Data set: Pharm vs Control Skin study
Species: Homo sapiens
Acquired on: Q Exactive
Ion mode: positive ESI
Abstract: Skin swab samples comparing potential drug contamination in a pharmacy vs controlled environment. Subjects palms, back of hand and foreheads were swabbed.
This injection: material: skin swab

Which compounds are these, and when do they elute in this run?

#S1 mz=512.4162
57.070:22[C4H9+] 71.086:17[C5H11+] 73.065:5[C4H9O+] 85.101:15[C6H13+] 89.060:75[C4H9O2+] 97.101:4 133.086:34[C6H13O3+] 177.113:6[C8H17O4+] 227.201:100[C14H27O2+] 327.202:3
Which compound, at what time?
Ion C26H58NO8+, likely [M+NH4]+ of C26H54O8; structure open. (p = 0.99). Elutes at 5.3 min.
Possible structures for C26H54O8 [M+NH4]+ (probability): Dodecylheptaglycol, CCCCCCCCCCCCOCCOCCOCCOCCOCCOCCOCCO (0.49) | not listed (0.51)

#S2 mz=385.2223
67.055:15[C5H7+] 83.086:20[C6H11+] 95.086:100[C7H11+] 97.101:22[C7H13+] 107.086:10[C8H11+] 125.096:38[C8H13O+] 159.102:13[C8H15O3+] 189.112:15[C9H17O4+ (loss of C11H16O3)] 227.128:17[C12H19O4+ (loss of C8H14O3)] 385.223:16[C20H33O7+ (precursor)]
Identity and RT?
Precursor ion composition C20H33O7+; no structure assigned. Elutes at 4.7 min.

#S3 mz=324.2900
62.061:100[C2H8NO+] 67.055:7[C5H7+] 68.016:4 69.070:4[C5H9+] 81.070:10[C6H9+] 95.086:9[C7H11+] 97.101:4[C7H13+] 167.938:4 307.265:4 324.291:11[C20H38NO2+ (precursor)]
Annotation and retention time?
Lipid NAE 18:2 (C20H37NO2, [M+H]+); chains and positions are not fixed. (p = 0.96). Elutes at 5.8 min.

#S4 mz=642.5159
57.070:26[C4H9+] 71.086:27[C5H11+] 73.065:14[C4H9O+] 85.102:18[C6H13+] 87.044:7[C4H7O2+] 89.060:100[C4H9O2+] 133.086:45[C6H13O3+] 167.068:6 177.111:9[C8H17O4+] 407.987:7
What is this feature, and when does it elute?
Ion C33H72NO10+, likely [M+NH4]+ of C33H68O10; structure open. (p = 0.95). Elutes at 6.7 min.
Possible structures for C33H68O10 [M+NH4]+ (probability): CCCCCCCCCCCCCCCOCCOCCOCCOCCOCCOCCOCCOCCOCCO (0.30) | not listed (0.70)

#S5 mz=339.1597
57.070:9[C4H9+] 69.070:7 71.086:9 81.070:84[C6H9+] 95.086:88[C7H11+] 109.101:8[C8H13+] 137.133:100[C10H17+] 203.034:76[C11H7O4+ (loss of C10H16)] 229.050:8[C13H9O4+ (loss of C8H14)] 243.065:7[C14H11O4+ (loss of C7H12)]
What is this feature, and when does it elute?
[M+H]+ of 8-geranyloxypsoralen (C21H22O4); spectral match. c1c2ccoc2c(OCC=C(C)CCC=C(C)C)c2oc(=O)ccc12 Regioisomers cannot be ruled out by MS2. Elutes at 5.8 min.
